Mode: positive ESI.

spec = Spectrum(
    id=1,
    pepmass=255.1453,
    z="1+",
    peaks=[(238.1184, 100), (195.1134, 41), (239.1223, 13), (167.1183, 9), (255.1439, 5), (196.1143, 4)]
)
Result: C11H19N4O3+; most likely C11H18N4O3 as [M+H]+. No structure assigned. Estimated probability 0.78. Retention 2.1 min.
Peak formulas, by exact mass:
m/z 167.1183 C9H15N2O+ (loss of C2H4N2O2)
m/z 195.1134 C10H15N2O2+ (loss of CH4N2O)
m/z 238.1184 C11H16N3O3+ (loss of NH3)
m/z 255.1439 C11H19N4O3+ precursor
Structure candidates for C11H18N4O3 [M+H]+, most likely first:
NC(=O)NCCCC1NC(=O)C2CCCN2C1=O (in silico) (0.22)
something else (0.78)

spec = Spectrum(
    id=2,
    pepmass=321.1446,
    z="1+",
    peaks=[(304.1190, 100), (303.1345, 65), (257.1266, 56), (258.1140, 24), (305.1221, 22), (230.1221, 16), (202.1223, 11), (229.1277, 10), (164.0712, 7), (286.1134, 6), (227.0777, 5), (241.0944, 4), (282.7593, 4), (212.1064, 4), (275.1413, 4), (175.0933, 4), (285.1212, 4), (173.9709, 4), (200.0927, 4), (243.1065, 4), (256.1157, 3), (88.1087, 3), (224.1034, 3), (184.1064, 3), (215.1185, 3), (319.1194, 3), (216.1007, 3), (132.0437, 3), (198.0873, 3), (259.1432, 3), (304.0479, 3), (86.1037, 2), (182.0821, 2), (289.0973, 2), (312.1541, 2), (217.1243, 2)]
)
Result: Composition C16H21N2O5+; not identified further. Estimated probability 1.00. Retention 3.4 min.
Peak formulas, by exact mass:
m/z 164.0712 C9H10NO2+ (loss of C7H11NO3)
m/z 202.1223 C13H16NO+ (loss of C3H5NO4)
m/z 212.1064 C14H14NO+ (loss of C2H7NO4)
m/z 257.1266 C15H17N2O2+ (loss of CH2O2 + H2O)
m/z 303.1345 C16H19N2O4+ (loss of H2O)
m/z 304.1190 C16H18NO5+ (loss of NH3)

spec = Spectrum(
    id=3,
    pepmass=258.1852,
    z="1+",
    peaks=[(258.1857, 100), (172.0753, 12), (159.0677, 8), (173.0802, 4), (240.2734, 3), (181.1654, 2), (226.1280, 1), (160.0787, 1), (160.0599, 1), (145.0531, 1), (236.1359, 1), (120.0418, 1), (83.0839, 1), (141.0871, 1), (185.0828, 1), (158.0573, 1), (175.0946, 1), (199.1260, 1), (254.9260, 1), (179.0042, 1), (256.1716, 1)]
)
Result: C17H24NO+; most likely C17H23NO as [M+H]+. No structure assigned. Estimated probability 0.98. Retention 5.1 min.
Peak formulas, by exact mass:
m/z 159.0677 C10H9NO+•
m/z 172.0753 C11H10NO+ (loss of C6H14)
m/z 258.1857 C17H24NO+ precursor
Structure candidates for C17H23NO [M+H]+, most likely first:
2-n-octyl-4-hydroxyquinoline, CCCCCCCCc1cc(=O)c2ccccc2[nH]1 (0.30)
2-(5-methylheptyl)-1H-quinolin-4-one, CCC(C)CCCCc1cc(=O)c2ccccc2[nH]1 (0.10)
2-(6-methylheptyl)-1H-quinolin-4-one, CC(C)CCCCCc1cc(=O)c2ccccc2[nH]1 (0.05)
2-(4-methylheptyl)-1H-quinolin-4-one, CCCC(C)CCCc1cc(=O)c2ccccc2[nH]1 (0.03)
something else (0.52)

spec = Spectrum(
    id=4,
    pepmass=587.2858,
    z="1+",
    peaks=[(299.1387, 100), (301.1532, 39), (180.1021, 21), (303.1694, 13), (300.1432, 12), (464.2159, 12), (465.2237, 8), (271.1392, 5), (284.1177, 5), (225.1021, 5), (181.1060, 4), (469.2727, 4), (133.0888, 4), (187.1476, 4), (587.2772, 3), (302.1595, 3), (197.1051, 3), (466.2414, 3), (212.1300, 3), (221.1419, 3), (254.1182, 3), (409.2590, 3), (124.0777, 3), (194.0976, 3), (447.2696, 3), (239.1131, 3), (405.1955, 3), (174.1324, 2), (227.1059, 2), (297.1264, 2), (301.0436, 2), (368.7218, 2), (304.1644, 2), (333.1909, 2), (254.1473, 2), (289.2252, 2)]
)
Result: C33H39N4O6+; most likely C33H38N4O6 as [M+H]+. No structure assigned. Estimated probability 0.94. Retention 6.1 min.
Peak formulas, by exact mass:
m/z 180.1021 C10H14NO2+
m/z 225.1021 C14H13N2O+
m/z 271.1392 C11H19N4O4+
m/z 284.1177 C19H14N3+
m/z 299.1387 C17H19N2O3+
m/z 301.1532 C17H21N2O3+
m/z 303.1694 C17H23N2O3+
m/z 464.2159 C26H30N3O5+ (loss of C7H9NO)
m/z 465.2237 C28H33O6+ (loss of C5H6N4)
Structure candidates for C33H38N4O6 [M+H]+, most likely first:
C=CC1=C(C)C(=Cc2[nH]c(Cc3[nH]c(CC4NC(=O)C(C)=C4C=C)c(C)c3CCC(=O)O)c(CCC(=O)O)c2C)NC1=O (0.44)
something else (0.56)

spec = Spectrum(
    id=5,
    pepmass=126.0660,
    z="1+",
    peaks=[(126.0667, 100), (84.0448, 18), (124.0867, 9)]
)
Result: Composition C5H8N3O+; not identified further. Estimated probability 0.96. Retention 10.5 min.
Peak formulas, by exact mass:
m/z 84.0448 C4H6NO+ (loss of CH2N2)
m/z 126.0667 C5H8N3O+ precursor
Structure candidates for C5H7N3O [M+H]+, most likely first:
2-amino-4-hydroxy-6-methylpyrimidine, Cc1cc(O)nc(N)n1 (0.43)
something else (0.57)

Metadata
Source: Homo sapiens
MS platform: maXis impact HD
Preparation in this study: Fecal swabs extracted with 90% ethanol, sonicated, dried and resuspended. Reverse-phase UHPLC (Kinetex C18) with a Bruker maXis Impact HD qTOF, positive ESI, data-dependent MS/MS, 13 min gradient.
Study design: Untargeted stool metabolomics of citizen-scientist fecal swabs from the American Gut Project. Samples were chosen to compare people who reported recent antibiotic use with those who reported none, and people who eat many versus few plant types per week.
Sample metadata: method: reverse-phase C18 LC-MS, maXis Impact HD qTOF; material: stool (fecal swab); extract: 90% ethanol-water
Study: American Gut Phase 1 - Metabolomics
Accession: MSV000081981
